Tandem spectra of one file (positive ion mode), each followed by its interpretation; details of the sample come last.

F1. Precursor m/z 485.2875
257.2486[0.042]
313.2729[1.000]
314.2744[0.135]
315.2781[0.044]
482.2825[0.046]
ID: C22H45O9P, [M+H]+: LPG 16:0 or an isomer (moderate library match). tR 7.6 min.
Peak assignments: 257.2486 C16H33O2+; 313.2729 C19H37O3+ (loss of C3H9O6P)

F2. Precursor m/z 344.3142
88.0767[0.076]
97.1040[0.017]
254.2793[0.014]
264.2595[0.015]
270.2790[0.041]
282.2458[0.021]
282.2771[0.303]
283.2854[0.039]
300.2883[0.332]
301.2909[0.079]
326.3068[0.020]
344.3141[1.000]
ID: Likely formula C20H41NO3 ([M+H]+, ion C20H42NO3+). Estimated probability 0.71. tR 7.3 min.
Ranked candidates for C20H41NO3 [M+H]+: 0.10 4-(hydroxymethyl)-2-methyl-6-tetradecyl-1,3-oxazinan-5-ol, CCCCCCCCCCCCCCC1OC(C)NC(CO)C1O; 0.90 not listed
Peak assignments: 88.0767 C4H10NO+; 270.2790 C17H36NO+ (loss of C3H6O2); 282.2771 C18H36NO+ (loss of C2H6O2); 300.2883 C18H38NO2+ (loss of C2H4O); 326.3068 C20H40NO2+ (loss of H2O); 344.3141 precursor

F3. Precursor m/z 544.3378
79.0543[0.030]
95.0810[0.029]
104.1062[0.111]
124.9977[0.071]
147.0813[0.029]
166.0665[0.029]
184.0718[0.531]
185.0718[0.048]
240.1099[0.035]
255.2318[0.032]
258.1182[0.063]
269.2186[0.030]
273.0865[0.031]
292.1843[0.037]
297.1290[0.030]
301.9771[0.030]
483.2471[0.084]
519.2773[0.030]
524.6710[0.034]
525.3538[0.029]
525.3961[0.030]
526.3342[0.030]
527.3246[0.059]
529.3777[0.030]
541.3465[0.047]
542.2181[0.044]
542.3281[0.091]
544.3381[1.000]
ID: [M+H]+ of LPC 20:4, C28H50NO7P (rule-based lipid annotation). tR 7.2 min.
Peak assignments: 79.0543 C6H7+; 104.1062 C5H14NO+; 124.9977 C2H6O4P+; 147.0813 C10H11O+; 184.0718 C5H15NO4P+; 255.2318 C16H31O2+; 273.0865 C12H18O5P+; 544.3381 precursor

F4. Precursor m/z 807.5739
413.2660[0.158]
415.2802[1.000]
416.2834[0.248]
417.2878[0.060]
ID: Composition C48H80NaO8+; not identified further. Estimated probability 1.00. tR 6.1 min.

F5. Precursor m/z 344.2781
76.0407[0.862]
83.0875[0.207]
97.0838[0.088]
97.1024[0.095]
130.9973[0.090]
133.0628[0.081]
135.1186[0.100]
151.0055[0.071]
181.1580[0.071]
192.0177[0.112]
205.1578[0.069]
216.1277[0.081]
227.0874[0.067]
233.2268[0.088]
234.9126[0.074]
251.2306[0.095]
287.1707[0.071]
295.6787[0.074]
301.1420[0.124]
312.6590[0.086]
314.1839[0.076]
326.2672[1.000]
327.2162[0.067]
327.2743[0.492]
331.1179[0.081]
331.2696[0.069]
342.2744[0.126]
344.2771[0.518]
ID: Composition C19H38NO4+; not identified further. Estimated probability 0.97. tR 8.2 min.
Peak assignments: 76.0407 C2H6NO2+; 97.1024 C7H13+; 133.0628 C9H9O+; 181.1580 C12H21O+ (loss of C7H17NO3); 233.2268 C17H29+ (loss of C2H9NO4); 326.2672 C19H36NO3+ (loss of H2O)

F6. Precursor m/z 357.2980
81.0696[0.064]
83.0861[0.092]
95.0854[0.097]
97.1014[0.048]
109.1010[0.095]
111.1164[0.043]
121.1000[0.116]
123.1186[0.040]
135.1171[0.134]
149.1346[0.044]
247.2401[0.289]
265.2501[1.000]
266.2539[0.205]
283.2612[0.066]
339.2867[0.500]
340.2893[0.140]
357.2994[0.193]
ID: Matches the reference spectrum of MG 18:1: C21H40O4, ion [M+H]+. tR 9.8 min.
Peak assignments: 81.0696 C6H9+; 83.0861 C6H11+; 95.0854 C7H11+; 97.1014 C7H13+; 109.1010 C8H13+; 111.1164 C8H15+; 121.1000 C9H13+; 135.1171 C10H15+; 247.2401 C18H31+ (loss of C3H10O4); 265.2501 C18H33O+ (loss of C3H8O3); 283.2612 C18H35O2+ (loss of C3H6O2); 339.2867 C21H39O3+ (loss of H2O); 357.2994 precursor

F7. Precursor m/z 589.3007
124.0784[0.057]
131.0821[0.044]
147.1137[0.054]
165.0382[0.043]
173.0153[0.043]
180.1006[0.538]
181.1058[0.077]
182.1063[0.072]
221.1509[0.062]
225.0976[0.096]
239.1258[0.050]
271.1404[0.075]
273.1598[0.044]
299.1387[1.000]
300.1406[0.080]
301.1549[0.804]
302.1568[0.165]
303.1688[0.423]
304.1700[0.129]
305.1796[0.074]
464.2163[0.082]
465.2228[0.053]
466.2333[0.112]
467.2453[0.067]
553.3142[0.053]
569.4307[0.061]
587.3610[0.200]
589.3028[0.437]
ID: Likely formula C33H40N4O6 ([M+H]+, ion C33H41N4O6+). Estimated probability 0.94. tR 7.7 min.
Ranked candidates for C33H40N4O6 [M+H]+: 0.30 C=CC1=C(C)C(Cc2[nH]c(Cc3[nH]c(CC4NC(=O)C(C)=C4C=C)c(C)c3CCC(=O)O)c(CCC(=O)O)c2C)NC1=O; 0.70 not listed
Peak assignments: 131.0821 C5H11N2O2+; 147.1137 C6H15N2O2+; 180.1006 C10H14NO2+; 225.0976 C9H13N4O3+; 303.1688 C17H23N2O3+; 305.1796 C12H25N4O5+; 465.2228 C28H33O6+ (loss of C5H8N4); 589.3028 precursor

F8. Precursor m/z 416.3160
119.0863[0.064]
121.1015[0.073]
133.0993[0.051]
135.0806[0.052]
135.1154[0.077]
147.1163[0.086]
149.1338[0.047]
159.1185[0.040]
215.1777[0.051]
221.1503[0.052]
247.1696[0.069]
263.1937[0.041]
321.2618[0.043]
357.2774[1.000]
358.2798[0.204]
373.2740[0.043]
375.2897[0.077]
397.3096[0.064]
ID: Composition C26H42NO3+; not identified further. This ion alone may not settle the call. Estimated probability 0.96. tR 6.8 min.
Peak assignments: 119.0863 C9H11+; 121.1015 C9H13+; 133.0993 C10H13+; 135.0806 C9H11O+; 135.1154 C10H15+; 147.1163 C11H15+; 215.1777 C16H23+; 221.1503 C14H21O2+ (loss of C12H21NO); 247.1696 C16H23O2+ (loss of C10H19NO); 357.2774 C24H37O2+ (loss of C2H5NO); 373.2740 C24H37O3+ (loss of C2H5N); 375.2897 C24H39O3+ (loss of C2H3N)

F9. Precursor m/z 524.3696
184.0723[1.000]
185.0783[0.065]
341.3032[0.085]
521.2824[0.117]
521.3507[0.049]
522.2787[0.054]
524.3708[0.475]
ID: Composition C26H55NO7P+; not identified further. Estimated probability 1.00. tR 8.2 min.
Peak assignments: 184.0723 C5H15NO4P+; 341.3032 C21H41O3+ (loss of C5H14NO4P); 524.3708 precursor

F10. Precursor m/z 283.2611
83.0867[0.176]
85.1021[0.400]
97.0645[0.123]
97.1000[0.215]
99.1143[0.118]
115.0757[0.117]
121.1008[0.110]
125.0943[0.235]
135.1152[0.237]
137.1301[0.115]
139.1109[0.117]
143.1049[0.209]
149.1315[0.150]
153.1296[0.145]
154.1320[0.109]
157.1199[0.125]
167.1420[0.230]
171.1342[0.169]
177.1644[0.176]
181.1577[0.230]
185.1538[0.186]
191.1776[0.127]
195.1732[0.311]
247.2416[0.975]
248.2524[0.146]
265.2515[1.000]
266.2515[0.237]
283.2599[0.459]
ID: Composition C18H35O2+; not identified further. Estimated probability 1.00. tR 8.4 min.
Peak assignments: 83.0867 C6H11+; 85.1021 C6H13+ (loss of C12H22O2); 97.0645 C6H9O+ (loss of C12H26O); 97.1000 C7H13+ (loss of C11H22O2); 115.0757 C6H11O2+ (loss of C12H24); 121.1008 C9H13+ (loss of C9H22O2); 125.0943 C8H13O+ (loss of C10H22O); 135.1152 C10H15+ (loss of C8H20O2); 137.1301 C10H17+ (loss of C8H18O2); 139.1109 C9H15O+ (loss of C9H20O); 143.1049 C8H15O2+ (loss of C10H20); 149.1315 C11H17+ (loss of C7H18O2); 157.1199 C9H17O2+ (loss of C9H18); 167.1420 C11H19O+ (loss of C7H16O); 181.1577 C12H21O+ (loss of C6H14O); 185.1538 C11H21O2+ (loss of C7H14); 195.1732 C13H23O+ (loss of C5H12O); 247.2416 C18H31+ (loss of 2 H2O); 265.2515 C18H33O+ (loss of H2O); 283.2599 precursor

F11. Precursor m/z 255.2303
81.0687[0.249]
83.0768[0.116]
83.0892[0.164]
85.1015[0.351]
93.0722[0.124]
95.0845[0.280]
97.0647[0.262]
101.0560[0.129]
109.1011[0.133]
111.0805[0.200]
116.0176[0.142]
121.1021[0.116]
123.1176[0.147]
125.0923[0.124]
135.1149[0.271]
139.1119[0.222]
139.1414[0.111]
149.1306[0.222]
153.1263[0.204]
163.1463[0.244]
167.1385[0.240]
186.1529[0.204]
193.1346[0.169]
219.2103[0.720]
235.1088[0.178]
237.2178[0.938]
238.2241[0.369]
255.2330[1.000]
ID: Composition C16H31O2+; not identified further. Estimated probability 0.97. tR 9.4 min.
Peak assignments: 81.0687 C6H9+ (loss of C10H22O2); 85.1015 C6H13+ (loss of C10H18O2); 95.0845 C7H11+ (loss of C9H20O2); 97.0647 C6H9O+ (loss of C10H22O); 109.1011 C8H13+ (loss of C8H18O2); 111.0805 C7H11O+ (loss of C9H20O); 121.1021 C9H13+ (loss of C7H18O2); 123.1176 C9H15+ (loss of C7H16O2); 135.1149 C10H15+ (loss of C6H16O2); 139.1119 C9H15O+ (loss of C7H16O); 153.1263 C10H17O+ (loss of C6H14O); 219.2103 C16H27+ (loss of 2 H2O); 237.2178 C16H29O+ (loss of H2O); 255.2330 precursor

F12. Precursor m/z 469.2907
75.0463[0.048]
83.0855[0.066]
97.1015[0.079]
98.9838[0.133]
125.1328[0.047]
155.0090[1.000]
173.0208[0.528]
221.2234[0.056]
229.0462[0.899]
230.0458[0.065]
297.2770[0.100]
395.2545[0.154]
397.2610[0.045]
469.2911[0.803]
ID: [M+H]+ of LPG O-16:1, C22H45O8P. Estimated probability 0.92. tR 8.1 min.
Peak assignments: 83.0855 C6H11+; 97.1015 C7H13+; 98.9838 H4O4P+; 125.1328 C9H17+; 155.0090 C3H8O5P+; 221.2234 C16H29+; 297.2770 C19H37O2+ (loss of C3H9O6P); 395.2545 C19H40O6P+ (loss of C3H6O2); 469.2911 precursor

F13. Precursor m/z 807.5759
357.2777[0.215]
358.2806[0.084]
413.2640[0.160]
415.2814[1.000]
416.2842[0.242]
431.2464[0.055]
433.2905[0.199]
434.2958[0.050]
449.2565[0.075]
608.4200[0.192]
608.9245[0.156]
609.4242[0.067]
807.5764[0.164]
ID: Composition C48H80NaO8+; not identified further. Class: Steroids and steroid derivatives. Estimated probability 1.00. tR 6.7 min.

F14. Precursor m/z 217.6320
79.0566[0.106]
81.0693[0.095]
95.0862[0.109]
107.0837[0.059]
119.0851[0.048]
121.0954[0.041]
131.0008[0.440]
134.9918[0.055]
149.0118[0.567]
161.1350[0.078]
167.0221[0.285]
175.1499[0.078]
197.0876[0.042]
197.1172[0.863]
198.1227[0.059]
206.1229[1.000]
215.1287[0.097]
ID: Unassigned. tR 9.1 min.

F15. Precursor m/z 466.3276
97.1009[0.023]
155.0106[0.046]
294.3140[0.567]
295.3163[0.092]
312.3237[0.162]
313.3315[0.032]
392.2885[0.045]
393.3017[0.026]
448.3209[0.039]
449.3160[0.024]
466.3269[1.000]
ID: Likely formula C23H48NO6P ([M+H]+, ion C23H49NO6P+). Class: Glycerophospholipids. Estimated probability 0.94. tR 8.6 min.
Ranked candidates for C23H48NO6P [M+H]+: 0.09 CCCCCCCCC=CCCCCCCCCNCCOP(=O)(O)OCC(O)CO (in silico); 0.91 not listed
Peak assignments: 97.1009 C7H13+; 294.3140 C20H40N+ (loss of C3H9O6P); 312.3237 C20H42NO+ (loss of C3H7O5P); 392.2885 C20H43NO4P+ (loss of C3H6O2); 448.3209 C23H47NO5P+ (loss of H2O); 466.3269 precursor

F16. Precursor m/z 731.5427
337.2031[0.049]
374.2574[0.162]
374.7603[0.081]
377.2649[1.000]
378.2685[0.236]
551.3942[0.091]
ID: Composition C42H76NaO8+; not identified further. Estimated probability 0.99. tR 9.0 min.
Peak assignments: 337.2031 C19H29O5+

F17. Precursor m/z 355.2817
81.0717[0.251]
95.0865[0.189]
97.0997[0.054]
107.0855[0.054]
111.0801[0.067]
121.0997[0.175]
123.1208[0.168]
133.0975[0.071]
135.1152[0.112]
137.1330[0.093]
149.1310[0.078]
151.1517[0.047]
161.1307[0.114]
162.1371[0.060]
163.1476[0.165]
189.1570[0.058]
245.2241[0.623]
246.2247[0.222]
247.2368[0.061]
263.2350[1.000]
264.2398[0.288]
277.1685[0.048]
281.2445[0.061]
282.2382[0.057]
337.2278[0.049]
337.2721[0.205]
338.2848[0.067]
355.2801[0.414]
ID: Composition C21H39O4+; not identified further. Estimated probability 1.00. tR 9.1 min.
Peak assignments: 95.0865 C7H11+; 97.0997 C7H13+; 107.0855 C8H11+; 111.0801 C7H11O+; 121.0997 C9H13+; 135.1152 C10H15+; 137.1330 C10H17+; 149.1310 C11H17+; 161.1307 C12H17+ (loss of C9H22O4); 163.1476 C12H19+ (loss of C9H20O4); 245.2241 C18H29+ (loss of C3H10O4); 263.2350 C18H31O+ (loss of C3H8O3); 281.2445 C18H33O2+ (loss of C3H6O2); 337.2721 C21H37O3+ (loss of H2O); 355.2801 precursor

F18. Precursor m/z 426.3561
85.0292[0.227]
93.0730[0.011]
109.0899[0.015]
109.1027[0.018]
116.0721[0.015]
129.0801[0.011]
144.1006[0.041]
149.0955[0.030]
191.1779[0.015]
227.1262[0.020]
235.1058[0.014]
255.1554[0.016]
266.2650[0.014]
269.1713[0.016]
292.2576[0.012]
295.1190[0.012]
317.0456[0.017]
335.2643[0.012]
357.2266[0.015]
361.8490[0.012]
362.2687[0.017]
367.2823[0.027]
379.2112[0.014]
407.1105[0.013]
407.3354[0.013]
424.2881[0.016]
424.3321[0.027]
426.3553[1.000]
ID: [M+H]+ of CAR 18:1, C25H47NO4 (rule-based lipid annotation). tR 8.1 min.
Peak assignments: 85.0292 C4H5O2+; 144.1006 C7H14NO2+; 149.0955 C10H13O+; 191.1779 C14H23+; 227.1262 C12H19O4+ (loss of C13H29N); 255.1554 C14H23O4+ (loss of C11H25N); 269.1713 C15H25O4+ (loss of C10H23N); 367.2823 C22H39O4+ (loss of C3H9N); 426.3553 precursor

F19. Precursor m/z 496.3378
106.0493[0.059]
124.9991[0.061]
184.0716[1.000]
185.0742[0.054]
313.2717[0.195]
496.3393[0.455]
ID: Composition C24H51NO7P+; not identified further. Class: Glycerophospholipids. Estimated probability 1.00. tR 7.3 min.
Peak assignments: 106.0493 C3H8NO3+; 124.9991 C2H6O4P+; 184.0716 C5H15NO4P+; 313.2717 C19H37O3+ (loss of C5H14NO4P); 496.3393 precursor

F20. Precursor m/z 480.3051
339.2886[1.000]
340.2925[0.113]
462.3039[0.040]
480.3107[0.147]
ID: Composition C23H47NO7P+; not identified further. Estimated probability 0.95. tR 7.5 min.
Peak assignments: 339.2886 C21H39O3+ (loss of C2H8NO4P); 480.3107 precursor

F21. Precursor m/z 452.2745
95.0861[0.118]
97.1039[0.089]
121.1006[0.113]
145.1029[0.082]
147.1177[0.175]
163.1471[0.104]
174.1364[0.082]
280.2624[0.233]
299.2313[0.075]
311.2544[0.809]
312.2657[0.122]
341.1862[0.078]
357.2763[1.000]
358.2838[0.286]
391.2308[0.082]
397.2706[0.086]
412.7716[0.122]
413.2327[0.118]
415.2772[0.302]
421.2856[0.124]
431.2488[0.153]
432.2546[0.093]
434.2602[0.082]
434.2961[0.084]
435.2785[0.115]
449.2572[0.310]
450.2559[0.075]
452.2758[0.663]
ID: Lipid: LPE 16:1 (C21H42NO7P, [M+H]+). The chain is known only by its carbons and double bonds. tR 6.8 min.
Peak assignments: 95.0861 C7H11+; 121.1006 C9H13+; 147.1177 C11H15+; 163.1471 C12H19+; 280.2624 C18H34NO+ (loss of C3H9O6P); 311.2544 C19H35O3+ (loss of C2H8NO4P); 341.1862 C18H30O4P+ (loss of C3H13NO3); 397.2706 C19H42O6P+ (loss of C2HNO); 434.2602 C21H41NO6P+ (loss of H2O); 452.2758 precursor

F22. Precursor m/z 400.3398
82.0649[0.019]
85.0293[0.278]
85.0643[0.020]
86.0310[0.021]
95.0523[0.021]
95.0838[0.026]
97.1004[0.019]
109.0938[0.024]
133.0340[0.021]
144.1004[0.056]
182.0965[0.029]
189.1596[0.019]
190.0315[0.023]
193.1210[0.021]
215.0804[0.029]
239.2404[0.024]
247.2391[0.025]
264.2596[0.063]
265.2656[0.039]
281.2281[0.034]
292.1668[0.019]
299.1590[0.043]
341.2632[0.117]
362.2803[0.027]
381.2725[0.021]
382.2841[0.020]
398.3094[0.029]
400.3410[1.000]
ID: acylcarnitine; CAR 16:0; C23H45NO4; [M+H]+. The spectrum gives chain length, not branching or attachment site. tR 7.9 min.
Peak assignments: 82.0649 C5H8N+; 85.0293 C4H5O2+; 85.0643 C5H9O+; 95.0838 C7H11+; 97.1004 C7H13+; 144.1004 C7H14NO2+; 193.1210 C12H17O2+; 400.3410 precursor

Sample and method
Organism or sample type: Mus musculus
Mass spectrometer: maXis
Extract: ethanol-water (9:1)
Antibiotics: none
Health: FVB, NASH driven HCC, no IgA
Genotype: Iga knockout
Treatment: high-fat diet
Method: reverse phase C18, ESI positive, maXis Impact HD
Strain: FVB
Material: feces
Time: 5 months
Title: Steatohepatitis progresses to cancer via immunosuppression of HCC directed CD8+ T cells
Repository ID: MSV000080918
